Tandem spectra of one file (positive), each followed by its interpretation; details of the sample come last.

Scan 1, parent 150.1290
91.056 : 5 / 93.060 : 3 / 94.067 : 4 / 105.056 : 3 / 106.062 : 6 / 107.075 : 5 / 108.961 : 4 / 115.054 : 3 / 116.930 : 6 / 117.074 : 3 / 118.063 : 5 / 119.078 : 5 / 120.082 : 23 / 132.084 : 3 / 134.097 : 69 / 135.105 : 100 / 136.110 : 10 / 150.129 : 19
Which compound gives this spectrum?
Ion formula C10H16N+; adduct and structure open. Estimated probability 1.00. Elutes at 6.2 min.

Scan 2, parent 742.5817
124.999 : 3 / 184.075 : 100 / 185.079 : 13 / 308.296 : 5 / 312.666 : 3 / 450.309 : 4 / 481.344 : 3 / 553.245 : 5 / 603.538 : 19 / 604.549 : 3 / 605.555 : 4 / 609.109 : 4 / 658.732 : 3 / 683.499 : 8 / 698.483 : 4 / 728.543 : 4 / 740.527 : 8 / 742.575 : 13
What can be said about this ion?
Ion formula C40H82NNaO7P+; adduct and structure open. This ion alone may not settle the call. Estimated probability 0.97. Elutes at 8.1 min.

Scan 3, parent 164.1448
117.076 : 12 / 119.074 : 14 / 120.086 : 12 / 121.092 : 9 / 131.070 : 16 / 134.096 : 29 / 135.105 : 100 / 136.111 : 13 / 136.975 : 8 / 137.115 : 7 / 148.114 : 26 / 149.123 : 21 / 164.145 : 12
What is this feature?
Ion C11H18N+, likely [M+H]+ of C11H17N; structure open. Estimated probability 0.96. Elutes at 9.3 min.

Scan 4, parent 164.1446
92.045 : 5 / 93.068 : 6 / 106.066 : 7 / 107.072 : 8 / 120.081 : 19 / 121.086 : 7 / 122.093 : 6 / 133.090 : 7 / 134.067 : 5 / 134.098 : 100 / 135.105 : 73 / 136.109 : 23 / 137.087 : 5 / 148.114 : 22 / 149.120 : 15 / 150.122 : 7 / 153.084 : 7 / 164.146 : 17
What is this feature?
Ion C11H18N+, likely [M+H]+ of C11H17N; structure open. Class: Pyridines and derivatives. Estimated probability 0.98. Elutes at 10.9 min.

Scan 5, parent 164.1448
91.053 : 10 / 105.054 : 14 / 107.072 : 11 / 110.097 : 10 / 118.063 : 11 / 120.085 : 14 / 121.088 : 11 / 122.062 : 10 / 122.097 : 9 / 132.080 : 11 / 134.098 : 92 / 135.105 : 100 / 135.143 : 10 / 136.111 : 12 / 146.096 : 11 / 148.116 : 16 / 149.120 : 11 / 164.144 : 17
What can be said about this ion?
Ion C11H18N+, likely [M+H]+ of C11H17N; structure open. Class: Pyridines and derivatives. Estimated probability 0.95. Elutes at 11.5 min.

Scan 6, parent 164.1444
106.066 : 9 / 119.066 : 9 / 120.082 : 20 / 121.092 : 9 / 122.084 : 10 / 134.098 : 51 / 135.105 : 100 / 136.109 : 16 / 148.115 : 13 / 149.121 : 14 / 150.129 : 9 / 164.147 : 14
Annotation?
Ion C11H18N+, likely [M+H]+ of C11H17N; structure open. Estimated probability 0.98. Elutes at 11.5 min.

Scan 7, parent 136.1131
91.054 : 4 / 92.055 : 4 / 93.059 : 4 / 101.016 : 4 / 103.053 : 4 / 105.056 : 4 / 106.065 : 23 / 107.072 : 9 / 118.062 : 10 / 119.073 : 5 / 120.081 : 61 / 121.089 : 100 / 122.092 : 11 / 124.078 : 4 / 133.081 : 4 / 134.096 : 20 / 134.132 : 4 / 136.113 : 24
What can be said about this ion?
Ion formula C9H14N+; adduct and structure open. Estimated probability 1.00. Elutes at 11.8 min.

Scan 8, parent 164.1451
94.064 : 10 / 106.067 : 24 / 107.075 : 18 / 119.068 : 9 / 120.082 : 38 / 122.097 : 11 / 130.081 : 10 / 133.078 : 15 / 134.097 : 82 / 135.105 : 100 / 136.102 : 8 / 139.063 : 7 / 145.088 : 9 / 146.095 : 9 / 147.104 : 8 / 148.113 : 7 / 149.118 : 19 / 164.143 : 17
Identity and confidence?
Ion C11H18N+, likely [M+H]+ of C11H17N; structure open. Estimated probability 0.95. Elutes at 12.0 min.

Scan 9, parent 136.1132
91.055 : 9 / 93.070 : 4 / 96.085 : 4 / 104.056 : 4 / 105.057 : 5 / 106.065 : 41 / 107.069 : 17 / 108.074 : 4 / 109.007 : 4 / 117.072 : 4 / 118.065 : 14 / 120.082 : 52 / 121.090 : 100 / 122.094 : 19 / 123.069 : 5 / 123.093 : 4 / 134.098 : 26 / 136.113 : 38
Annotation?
Ion formula C9H14N+; adduct and structure open. Class: Pyridines and derivatives. Estimated probability 1.00. Elutes at 12.4 min.

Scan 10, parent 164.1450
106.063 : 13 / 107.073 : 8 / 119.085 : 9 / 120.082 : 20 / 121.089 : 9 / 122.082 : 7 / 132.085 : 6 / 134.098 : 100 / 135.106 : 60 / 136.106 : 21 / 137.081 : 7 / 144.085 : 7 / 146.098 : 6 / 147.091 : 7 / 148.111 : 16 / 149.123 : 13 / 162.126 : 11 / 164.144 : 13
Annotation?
Ion C11H18N+, likely [M+H]+ of C11H17N; structure open. Class: Pyridines and derivatives. Estimated probability 0.97. Elutes at 12.6 min.

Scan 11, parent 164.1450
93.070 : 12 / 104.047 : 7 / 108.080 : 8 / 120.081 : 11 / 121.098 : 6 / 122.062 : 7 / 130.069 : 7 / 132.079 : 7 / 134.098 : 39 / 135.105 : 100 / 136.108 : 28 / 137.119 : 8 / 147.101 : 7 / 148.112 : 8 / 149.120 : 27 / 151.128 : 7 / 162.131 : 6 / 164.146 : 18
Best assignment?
Ion C11H18N+, likely [M+H]+ of C11H17N; structure open. Class: Pyridines and derivatives. Estimated probability 0.95. Elutes at 12.6 min.

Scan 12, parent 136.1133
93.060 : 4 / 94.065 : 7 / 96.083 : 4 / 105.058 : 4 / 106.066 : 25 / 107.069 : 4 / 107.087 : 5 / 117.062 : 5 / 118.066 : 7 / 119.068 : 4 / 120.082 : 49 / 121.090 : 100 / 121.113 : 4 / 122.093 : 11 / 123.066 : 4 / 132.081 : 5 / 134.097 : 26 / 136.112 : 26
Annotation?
Ion formula C9H14N+; adduct and structure open. Estimated probability 1.00. Elutes at 12.9 min.

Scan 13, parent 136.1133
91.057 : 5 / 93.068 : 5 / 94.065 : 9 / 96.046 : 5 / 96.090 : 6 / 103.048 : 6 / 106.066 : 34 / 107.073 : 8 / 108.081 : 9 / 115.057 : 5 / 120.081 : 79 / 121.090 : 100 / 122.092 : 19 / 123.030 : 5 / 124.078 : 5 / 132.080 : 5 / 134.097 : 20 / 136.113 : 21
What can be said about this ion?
Ion formula C9H14N+; adduct and structure open. Class: Pyridines and derivatives. Estimated probability 1.00. Elutes at 12.9 min.

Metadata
Species: Homo sapiens
Instrument: maXis
Method: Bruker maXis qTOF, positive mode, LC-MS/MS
Clinical group: cystic fibrosis
Material: sputum
Extract: ethyl acetate then methanol
Title: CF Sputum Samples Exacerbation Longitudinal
Keywords: cystic fibrosis, sputum
